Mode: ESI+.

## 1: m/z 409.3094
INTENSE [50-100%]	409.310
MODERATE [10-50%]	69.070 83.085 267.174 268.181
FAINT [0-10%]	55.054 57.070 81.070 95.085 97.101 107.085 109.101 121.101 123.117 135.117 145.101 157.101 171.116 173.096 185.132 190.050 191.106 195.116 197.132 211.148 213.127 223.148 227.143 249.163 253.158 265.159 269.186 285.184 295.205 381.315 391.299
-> Best ion formula, uncertain: C28H41O2+. tR 472 s.
Peak assignments: 55.054: C4H7+ | 57.070: C4H9+ | 69.070: C5H9+ | 81.070: C6H9+ | 83.085: C6H11+ | 95.085: C7H11+ | 97.101: C7H13+ | 107.085: C8H11+ | 109.101: C8H13+ | 123.117: C9H15+ | 135.117: C10H15+ | 145.101: C11H13+ | 157.101: C12H13+ | 171.116: C13H15+ | 173.096: C12H13O+ | 185.132: C14H17+ | 191.106: C12H15O2+ | 195.116: C15H15+ | 197.132: C15H17+ | 211.148: C16H19+ (loss of C12H22O2) | 213.127: C15H17O+ (loss of C13H24O) | 223.148: C17H19+ (loss of C11H22O2) | 227.143: C16H19O+ (loss of C12H22O) | 249.163: C19H21+ (loss of C9H20O2) | 253.158: C18H21O+ (loss of C10H20O) | 265.159: C19H21O+ (loss of C9H20O) | 267.174: C19H23O+ (loss of C9H18O) | 268.181: C19H24O+• | 285.184: C19H25O2+ (loss of C9H16) | 295.205: C21H27O+ (loss of C7H14O) | 381.315: C27H41O+ (loss of CO) | 391.299: C28H39O+ (loss of H2O) | 409.310: C28H41O2+ (precursor)

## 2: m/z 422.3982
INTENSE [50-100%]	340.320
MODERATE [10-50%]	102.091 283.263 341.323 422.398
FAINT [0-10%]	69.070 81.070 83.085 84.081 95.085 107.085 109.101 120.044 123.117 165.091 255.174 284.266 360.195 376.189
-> Ion formula C27H52NO2+; adduct and structure open. tR 474 s.
Peak assignments: 69.070: C5H9+ | 81.070: C6H9+ | 84.081: C5H10N+ | 102.091: C5H12NO+ | 283.263: C18H35O2+ (loss of C9H17N) | 340.320: C21H42NO2+ (loss of C6H10) | 422.398: C27H52NO2+ (precursor)

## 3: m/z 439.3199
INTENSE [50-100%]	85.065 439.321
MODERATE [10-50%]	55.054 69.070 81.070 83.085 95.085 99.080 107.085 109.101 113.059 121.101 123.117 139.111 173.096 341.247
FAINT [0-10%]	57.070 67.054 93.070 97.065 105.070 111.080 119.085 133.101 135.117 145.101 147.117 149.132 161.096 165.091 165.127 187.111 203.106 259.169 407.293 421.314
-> Ion formula C29H43O3+; adduct and structure open. tR 475 s.
Peak assignments: 55.054: C4H7+ | 57.070: C4H9+ | 67.054: C5H7+ | 69.070: C5H9+ | 81.070: C6H9+ | 83.085: C6H11+ | 85.065: C5H9O+ | 93.070: C7H9+ | 95.085: C7H11+ | 97.065: C6H9O+ | 99.080: C6H11O+ | 105.070: C8H9+ | 107.085: C8H11+ | 109.101: C8H13+ | 111.080: C7H11O+ | 113.059: C6H9O2+ | 119.085: C9H11+ | 123.117: C9H15+ | 135.117: C10H15+ | 139.111: C9H15O+ | 145.101: C11H13+ | 149.132: C11H17+ | 161.096: C11H13O+ | 165.091: C10H13O2+ | 165.127: C11H17O+ | 173.096: C12H13O+ | 187.111: C13H15O+ | 203.106: C13H15O2+ | 259.169: C17H23O2+ (loss of C12H20O) | 341.247: C23H33O2+ (loss of C6H10O) | 407.293: C28H39O2+ (loss of CH4O) | 439.321: C29H43O3+ (precursor)

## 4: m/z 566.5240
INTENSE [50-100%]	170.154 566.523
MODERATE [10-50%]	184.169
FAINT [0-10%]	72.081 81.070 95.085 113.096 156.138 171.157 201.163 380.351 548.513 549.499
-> Likely formula C34H67N3O3 ([M+H]+, ion C34H68N3O3+). Likely class: Fatty Acyls. tR 475 s.
Peak assignments: 113.096: C7H13O+ | 170.154: C10H20NO+ | 184.169: C11H22NO+ | 201.163: C15H21+ | 380.351: C24H46NO2+ (loss of C10H22N2O) | 566.523: C34H68N3O3+ (precursor)

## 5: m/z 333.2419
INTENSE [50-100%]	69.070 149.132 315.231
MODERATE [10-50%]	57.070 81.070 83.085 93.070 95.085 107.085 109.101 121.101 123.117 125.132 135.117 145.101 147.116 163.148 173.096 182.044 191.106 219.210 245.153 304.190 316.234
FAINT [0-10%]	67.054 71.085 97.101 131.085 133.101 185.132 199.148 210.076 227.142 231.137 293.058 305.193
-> Likely formula C21H32O3 ([M+H]+, ion C21H33O3+). tR 477 s.
Peak assignments: 57.070: C4H9+ | 67.054: C5H7+ | 69.070: C5H9+ | 71.085: C5H11+ | 81.070: C6H9+ | 83.085: C6H11+ | 93.070: C7H9+ | 95.085: C7H11+ | 97.101: C7H13+ | 107.085: C8H11+ | 109.101: C8H13+ | 123.117: C9H15+ | 125.132: C9H17+ | 131.085: C10H11+ | 135.117: C10H15+ (loss of C11H18O3) | 145.101: C11H13+ (loss of C10H20O3) | 149.132: C11H17+ (loss of C10H16O3) | 163.148: C12H19+ (loss of C9H14O3) | 173.096: C12H13O+ (loss of C9H20O2) | 185.132: C14H17+ (loss of C7H16O3) | 191.106: C12H15O2+ (loss of C9H18O) | 199.148: C15H19+ (loss of C6H14O3) | 219.210: C16H27+ (loss of C5H6O3) | 231.137: C15H19O2+ (loss of C6H14O) | 245.153: C16H21O2+ (loss of C5H12O) | 315.231: C21H31O2+ (loss of H2O)
Ranked candidates for C21H32O3 [M+H]+: Demethylincisterol A3, CC(C)C(C)C=CC(C)C1CCC2C3=CC(=O)OC3(O)CCC21C: 33% | Camphosterol A, CC(C=CC(C)C1CCC2C3=CC(=O)OC3CCC21C)C(C)CO: 12% | Fusariumin C, CCC(C)C(C)C=CC(C)C1CCC2=C(C(=O)O)C(=O)CCC21C: 5% | Fusosteride A, CC(C)C(C)C=CC(C)C1CCC2=C(CC(=O)O)C(=O)CCC21C: 5% | none of these: 45%

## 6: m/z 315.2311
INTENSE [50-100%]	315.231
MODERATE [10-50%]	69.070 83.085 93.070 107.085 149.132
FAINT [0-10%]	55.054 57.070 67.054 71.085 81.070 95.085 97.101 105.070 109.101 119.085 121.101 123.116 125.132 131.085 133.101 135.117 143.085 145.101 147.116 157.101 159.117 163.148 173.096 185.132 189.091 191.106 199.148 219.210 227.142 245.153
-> Ion formula C21H31O2+; adduct and structure open. tR 477 s.
Peak assignments: 55.054: C4H7+ | 57.070: C4H9+ | 67.054: C5H7+ | 69.070: C5H9+ | 71.085: C5H11+ | 81.070: C6H9+ | 83.085: C6H11+ | 93.070: C7H9+ | 95.085: C7H11+ | 97.101: C7H13+ | 105.070: C8H9+ | 107.085: C8H11+ | 109.101: C8H13+ | 119.085: C9H11+ (loss of C12H20O2) | 123.116: C9H15+ (loss of C12H16O2) | 125.132: C9H17+ (loss of C12H14O2) | 131.085: C10H11+ (loss of C11H20O2) | 135.117: C10H15+ (loss of C11H16O2) | 143.085: C11H11+ (loss of C10H20O2) | 145.101: C11H13+ (loss of C10H18O2) | 149.132: C11H17+ (loss of C10H14O2) | 157.101: C12H13+ (loss of C9H18O2) | 159.117: C12H15+ (loss of C9H16O2) | 163.148: C12H19+ (loss of C9H12O2) | 173.096: C12H13O+ (loss of C9H18O) | 185.132: C14H17+ (loss of C7H14O2) | 189.091: C12H13O2+ (loss of C9H18) | 191.106: C12H15O2+ (loss of C9H16) | 199.148: C15H19+ (loss of C6H12O2) | 219.210: C16H27+ (loss of C5H4O2) | 227.142: C16H19O+ (loss of C5H12O) | 245.153: C16H21O2+ (loss of C5H10) | 315.231: C21H31O2+ (precursor)

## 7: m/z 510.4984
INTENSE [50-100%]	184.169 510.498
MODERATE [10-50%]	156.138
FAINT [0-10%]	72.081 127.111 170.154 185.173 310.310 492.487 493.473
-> Likely formula C31H63N3O2 ([M+H]+, ion C31H64N3O2+). tR 479 s.
Peak assignments: 127.111: C8H15O+ | 156.138: C9H18NO+ | 184.169: C11H22NO+ | 310.310: C20H40NO+ | 510.498: C31H64N3O2+ (precursor)
Ranked candidates for C31H63N3O2 [M+H]+: CCCCCCCCCCCCCCCC(=O)NCCCCNCCCNC(=O)CCCCCCC (in silico): 20% | none of these: 80%

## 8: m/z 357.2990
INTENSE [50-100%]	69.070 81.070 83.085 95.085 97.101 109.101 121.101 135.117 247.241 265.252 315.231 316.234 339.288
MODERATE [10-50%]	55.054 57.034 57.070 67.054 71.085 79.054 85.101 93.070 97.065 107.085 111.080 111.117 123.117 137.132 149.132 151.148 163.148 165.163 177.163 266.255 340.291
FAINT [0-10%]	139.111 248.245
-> Likely formula C21H40O4 ([M+H]+, ion C21H41O4+). Likely class: Glycerolipids. tR 479 s.
Peak assignments: 55.054: C4H7+ | 57.034: C3H5O+ | 57.070: C4H9+ | 67.054: C5H7+ | 69.070: C5H9+ | 71.085: C5H11+ | 79.054: C6H7+ | 81.070: C6H9+ | 83.085: C6H11+ | 85.101: C6H13+ | 93.070: C7H9+ | 95.085: C7H11+ | 97.065: C6H9O+ | 97.101: C7H13+ | 107.085: C8H11+ | 109.101: C8H13+ | 111.080: C7H11O+ | 111.117: C8H15+ | 123.117: C9H15+ | 135.117: C10H15+ | 137.132: C10H17+ | 139.111: C9H15O+ | 149.132: C11H17+ | 151.148: C11H19+ | 163.148: C12H19+ (loss of C9H22O4) | 165.163: C12H21+ (loss of C9H20O4) | 177.163: C13H21+ (loss of C8H20O4) | 247.241: C18H31+ (loss of C3H10O4) | 265.252: C18H33O+ (loss of C3H8O3) | 339.288: C21H39O3+ (loss of H2O)

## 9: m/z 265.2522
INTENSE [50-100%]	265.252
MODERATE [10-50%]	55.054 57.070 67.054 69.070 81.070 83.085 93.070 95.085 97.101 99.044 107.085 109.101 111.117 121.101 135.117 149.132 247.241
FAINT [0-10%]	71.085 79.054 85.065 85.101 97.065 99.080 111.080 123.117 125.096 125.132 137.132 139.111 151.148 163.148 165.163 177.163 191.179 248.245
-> Ion formula C18H33O+; adduct and structure open. Likely class: Fatty Acyls. Possibly an in-source product of scan 8. tR 479 s.
Peak assignments: 55.054: C4H7+ | 57.070: C4H9+ | 67.054: C5H7+ (loss of C13H26O) | 69.070: C5H9+ (loss of C13H24O) | 71.085: C5H11+ (loss of C13H22O) | 79.054: C6H7+ (loss of C12H26O) | 81.070: C6H9+ (loss of C12H24O) | 83.085: C6H11+ (loss of C12H22O) | 85.065: C5H9O+ (loss of C13H24) | 85.101: C6H13+ (loss of C12H20O) | 93.070: C7H9+ (loss of C11H24O) | 95.085: C7H11+ (loss of C11H22O) | 97.065: C6H9O+ (loss of C12H24) | 97.101: C7H13+ (loss of C11H20O) | 99.080: C6H11O+ (loss of C12H22) | 107.085: C8H11+ (loss of C10H22O) | 109.101: C8H13+ (loss of C10H20O) | 111.080: C7H11O+ (loss of C11H22) | 111.117: C8H15+ (loss of C10H18O) | 123.117: C9H15+ (loss of C9H18O) | 125.096: C8H13O+ (loss of C10H20) | 125.132: C9H17+ (loss of C9H16O) | 135.117: C10H15+ (loss of C8H18O) | 137.132: C10H17+ (loss of C8H16O) | 139.111: C9H15O+ (loss of C9H18) | 149.132: C11H17+ (loss of C7H16O) | 151.148: C11H19+ (loss of C7H14O) | 163.148: C12H19+ (loss of C6H14O) | 165.163: C12H21+ (loss of C6H12O) | 177.163: C13H21+ (loss of C5H12O) | 191.179: C14H23+ (loss of C4H10O) | 247.241: C18H31+ (loss of H2O) | 265.252: C18H33O+ (precursor)

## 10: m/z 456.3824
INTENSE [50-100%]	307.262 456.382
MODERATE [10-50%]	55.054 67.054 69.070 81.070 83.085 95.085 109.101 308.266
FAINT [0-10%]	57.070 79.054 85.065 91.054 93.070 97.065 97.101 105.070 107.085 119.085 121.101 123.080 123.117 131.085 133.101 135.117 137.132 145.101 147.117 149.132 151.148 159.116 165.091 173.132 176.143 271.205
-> Best ion formula, uncertain: C30H50NO2+. tR 480 s.
Peak assignments: 55.054: C4H7+ | 57.070: C4H9+ | 67.054: C5H7+ | 69.070: C5H9+ | 79.054: C6H7+ | 81.070: C6H9+ | 83.085: C6H11+ | 93.070: C7H9+ | 95.085: C7H11+ | 97.101: C7H13+ | 107.085: C8H11+ | 109.101: C8H13+ | 119.085: C9H11+ | 123.117: C9H15+ | 135.117: C10H15+ | 137.132: C10H17+ | 149.132: C11H17+ | 307.262: C20H35O2+ (loss of C10H15N) | 456.382: C30H50NO2+ (precursor)

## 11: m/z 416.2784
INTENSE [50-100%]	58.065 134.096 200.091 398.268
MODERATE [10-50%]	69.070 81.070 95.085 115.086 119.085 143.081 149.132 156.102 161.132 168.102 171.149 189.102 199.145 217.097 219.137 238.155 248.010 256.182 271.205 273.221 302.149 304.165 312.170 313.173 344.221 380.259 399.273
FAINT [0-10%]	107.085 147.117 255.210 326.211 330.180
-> Likely formula C25H37NO4 ([M+H]+, ion C25H38NO4+). tR 480 s.
Peak assignments: 58.065: C3H8N+ | 69.070: C5H9+ | 81.070: C6H9+ | 95.085: C7H11+ | 107.085: C8H11+ | 119.085: C9H11+ | 134.096: C9H12N+ | 149.132: C11H17+ | 156.102: C8H14NO2+ | 161.132: C12H17+ | 168.102: C9H14NO2+ | 200.091: C9H14NO4+ | 219.137: C14H19O2+ (loss of C11H19NO2) | 255.210: C19H27+ (loss of C6H11NO4) | 256.182: C18H24O+• | 271.205: C19H27O+ (loss of C6H11NO3) | 273.221: C19H29O+ (loss of C6H9NO3) | 326.211: C21H28NO2+ (loss of C4H10O2) | 344.221: C21H30NO3+ (loss of C4H8O) | 380.259: C25H34NO2+ (loss of 2 H2O) | 398.268: C25H36NO3+ (loss of H2O)
Ranked candidates for C25H37NO4 [M+H]+: CC1CC(C)C2C(C=CC(C3(C)OC3C)C2C(=O)C2=C(O)C(C(C)C)N(C)C2=O)C1: 27% | none of these: 73%

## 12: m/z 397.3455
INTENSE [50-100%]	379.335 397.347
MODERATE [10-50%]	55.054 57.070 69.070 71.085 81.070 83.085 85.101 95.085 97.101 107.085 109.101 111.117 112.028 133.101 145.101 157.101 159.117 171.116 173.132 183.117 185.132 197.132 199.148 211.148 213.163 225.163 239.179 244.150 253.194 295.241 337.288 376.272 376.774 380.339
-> Ion formula C28H45O+; adduct and structure open. tR 481 s.
Peak assignments: 55.054: C4H7+ | 57.070: C4H9+ | 69.070: C5H9+ | 71.085: C5H11+ | 81.070: C6H9+ | 83.085: C6H11+ | 85.101: C6H13+ | 95.085: C7H11+ | 97.101: C7H13+ | 107.085: C8H11+ | 109.101: C8H13+ | 111.117: C8H15+ | 145.101: C11H13+ | 157.101: C12H13+ | 159.117: C12H15+ | 171.116: C13H15+ | 173.132: C13H17+ | 183.117: C14H15+ | 185.132: C14H17+ | 197.132: C15H17+ | 199.148: C15H19+ (loss of C13H26O) | 211.148: C16H19+ (loss of C12H26O) | 213.163: C16H21+ (loss of C12H24O) | 225.163: C17H21+ (loss of C11H24O) | 239.179: C18H23+ (loss of C10H22O) | 253.194: C19H25+ (loss of C9H20O) | 295.241: C22H31+ (loss of C6H14O) | 337.288: C25H37+ (loss of C3H8O) | 379.335: C28H43+ (loss of H2O) | 397.347: C28H45O+ (precursor)

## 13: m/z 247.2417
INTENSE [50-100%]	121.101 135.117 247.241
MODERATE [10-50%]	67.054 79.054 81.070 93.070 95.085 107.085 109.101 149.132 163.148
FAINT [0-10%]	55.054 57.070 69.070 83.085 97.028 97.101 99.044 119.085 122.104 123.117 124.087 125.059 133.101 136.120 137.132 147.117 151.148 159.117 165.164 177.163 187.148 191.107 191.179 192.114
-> Ion formula C18H31+; adduct and structure open. tR 482 s.
Peak assignments: 55.054: C4H7+ (loss of C14H24) | 57.070: C4H9+ (loss of C14H22) | 67.054: C5H7+ (loss of C13H24) | 69.070: C5H9+ (loss of C13H22) | 79.054: C6H7+ (loss of C12H24) | 81.070: C6H9+ (loss of C12H22) | 83.085: C6H11+ (loss of C12H20) | 93.070: C7H9+ (loss of C11H22) | 95.085: C7H11+ (loss of C11H20) | 97.101: C7H13+ (loss of C11H18) | 107.085: C8H11+ (loss of C10H20) | 109.101: C8H13+ (loss of C10H18) | 119.085: C9H11+ (loss of C9H20) | 123.117: C9H15+ (loss of C9H16) | 135.117: C10H15+ (loss of C8H16) | 137.132: C10H17+ (loss of C8H14) | 149.132: C11H17+ (loss of C7H14) | 151.148: C11H19+ (loss of C7H12) | 163.148: C12H19+ (loss of C6H12) | 165.164: C12H21+ (loss of C6H10) | 177.163: C13H21+ (loss of C5H10) | 191.179: C14H23+ (loss of C4H8) | 247.241: C18H31+ (precursor)

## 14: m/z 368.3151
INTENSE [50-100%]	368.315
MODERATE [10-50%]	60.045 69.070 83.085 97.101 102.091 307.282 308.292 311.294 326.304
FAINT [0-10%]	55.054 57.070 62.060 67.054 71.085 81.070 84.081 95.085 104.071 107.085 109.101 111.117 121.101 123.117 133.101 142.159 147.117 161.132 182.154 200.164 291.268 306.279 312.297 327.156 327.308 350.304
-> Ion formula C22H42NO3+; adduct and structure open. tR 483 s.
Peak assignments: 55.054: C4H7+ | 57.070: C4H9+ | 60.045: C2H6NO+ | 62.060: C2H8NO+ | 67.054: C5H7+ | 69.070: C5H9+ | 71.085: C5H11+ | 81.070: C6H9+ | 83.085: C6H11+ | 84.081: C5H10N+ | 95.085: C7H11+ | 97.101: C7H13+ | 102.091: C5H12NO+ | 104.071: C4H10NO2+ | 107.085: C8H11+ | 109.101: C8H13+ | 111.117: C8H15+ | 123.117: C9H15+ | 142.159: C9H20N+ | 161.132: C12H17+ | 182.154: C11H20NO+ (loss of C11H22O2) | 200.164: C11H22NO2+ (loss of C11H20O) | 291.268: C20H35O+ (loss of C2H7NO2) | 306.279: C20H36NO+ (loss of C2H6O2) | 311.294: C20H39O2+ (loss of C2H3NO) | 326.304: C20H40NO2+ (loss of C2H2O) | 350.304: C22H40NO2+ (loss of H2O) | 368.315: C22H42NO3+ (precursor)

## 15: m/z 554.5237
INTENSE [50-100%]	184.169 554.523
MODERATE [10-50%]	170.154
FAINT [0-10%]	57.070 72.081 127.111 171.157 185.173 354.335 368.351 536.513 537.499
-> Best ion formula, uncertain: C33H68N3O3+. This ion alone may not settle the call. tR 485 s.
Peak assignments: 127.111: C8H15O+ | 170.154: C10H20NO+ | 184.169: C11H22NO+ | 354.335: C22H44NO2+ | 554.523: C33H68N3O3+ (precursor)

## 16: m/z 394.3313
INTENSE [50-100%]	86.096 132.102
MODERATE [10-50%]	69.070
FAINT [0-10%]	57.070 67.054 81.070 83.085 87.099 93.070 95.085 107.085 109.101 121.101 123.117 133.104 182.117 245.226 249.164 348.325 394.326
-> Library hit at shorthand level: FA 18:2 amide of leucine | C24H43NO3 | [M+H]+. tR 485 s.
Peak assignments: 57.070: C4H9+ | 67.054: C5H7+ | 69.070: C5H9+ | 81.070: C6H9+ | 83.085: C6H11+ | 86.096: C5H12N+ | 93.070: C7H9+ | 95.085: C7H11+ | 107.085: C8H11+ | 109.101: C8H13+ | 123.117: C9H15+ | 132.102: C6H14NO2+ | 245.226: C18H29+ (loss of C6H15NO3) | 348.325: C23H42NO+ (loss of CH2O2)

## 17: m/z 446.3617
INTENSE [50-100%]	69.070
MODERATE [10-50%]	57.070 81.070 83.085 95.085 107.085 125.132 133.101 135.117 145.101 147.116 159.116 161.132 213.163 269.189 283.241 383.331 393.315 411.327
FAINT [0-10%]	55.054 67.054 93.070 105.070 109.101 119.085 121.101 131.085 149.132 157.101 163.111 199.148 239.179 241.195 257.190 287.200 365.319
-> Likely formula C28H44O3 ([M+NH4]+, ion C28H48NO3+). tR 485 s.
Peak assignments: 55.054: C4H7+ | 57.070: C4H9+ | 67.054: C5H7+ | 69.070: C5H9+ | 81.070: C6H9+ | 83.085: C6H11+ | 93.070: C7H9+ | 95.085: C7H11+ | 105.070: C8H9+ | 107.085: C8H11+ | 109.101: C8H13+ | 119.085: C9H11+ | 125.132: C9H17+ | 131.085: C10H11+ | 135.117: C10H15+ | 145.101: C11H13+ | 149.132: C11H17+ | 157.101: C12H13+ | 159.116: C12H15+ | 161.132: C12H17+ | 163.111: C11H15O+ | 199.148: C15H19+ | 213.163: C16H21+ | 239.179: C18H23+ | 241.195: C18H25+ | 257.190: C18H25O+ (loss of C10H23NO2) | 283.241: C21H31+ (loss of C7H17NO3) | 287.200: C19H27O2+ (loss of C9H21NO) | 365.319: C27H41+ (loss of CH7NO3) | 383.331: C27H43O+ (loss of CH5NO2) | 393.315: C28H41O+ (loss of 2 H2O + NH3)
Ranked candidates for C28H44O3 [M+NH4]+: Ergosterol peroxide, CC(C)C(C)C=CC(C)C1CCC2C1(C)CCC1C23C=CC2(CC(O)CCC12C)OO3: 30% | none of these: 70%

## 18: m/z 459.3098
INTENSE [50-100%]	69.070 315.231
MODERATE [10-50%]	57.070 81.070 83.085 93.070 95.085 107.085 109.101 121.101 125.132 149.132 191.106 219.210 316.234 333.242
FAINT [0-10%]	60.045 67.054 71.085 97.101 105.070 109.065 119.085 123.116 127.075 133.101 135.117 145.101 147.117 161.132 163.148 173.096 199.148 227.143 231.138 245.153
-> Ion formula C28H43O5+; adduct and structure open. tR 486 s.
Peak assignments: 57.070: C4H9+ | 67.054: C5H7+ | 69.070: C5H9+ | 71.085: C5H11+ | 81.070: C6H9+ | 83.085: C6H11+ | 93.070: C7H9+ | 95.085: C7H11+ | 97.101: C7H13+ | 105.070: C8H9+ | 107.085: C8H11+ | 109.065: C7H9O+ | 109.101: C8H13+ | 119.085: C9H11+ | 123.116: C9H15+ | 125.132: C9H17+ | 127.075: C7H11O2+ | 135.117: C10H15+ | 145.101: C11H13+ | 149.132: C11H17+ | 161.132: C12H17+ | 163.148: C12H19+ | 173.096: C12H13O+ | 191.106: C12H15O2+ | 199.148: C15H19+ | 219.210: C16H27+ | 227.143: C16H19O+ | 231.138: C15H19O2+ | 245.153: C16H21O2+ | 315.231: C21H31O2+ (loss of C7H12O3) | 333.242: C21H33O3+ (loss of C7H10O2)

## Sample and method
Organism: Alternaria
Instrument: Q Exactive
Material: fungal culture extract
Time: 3 weeks
Method: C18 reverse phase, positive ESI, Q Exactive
Extract: ethyl acetate
Study: Chemical and Genetic Fungal Diversity
MassIVE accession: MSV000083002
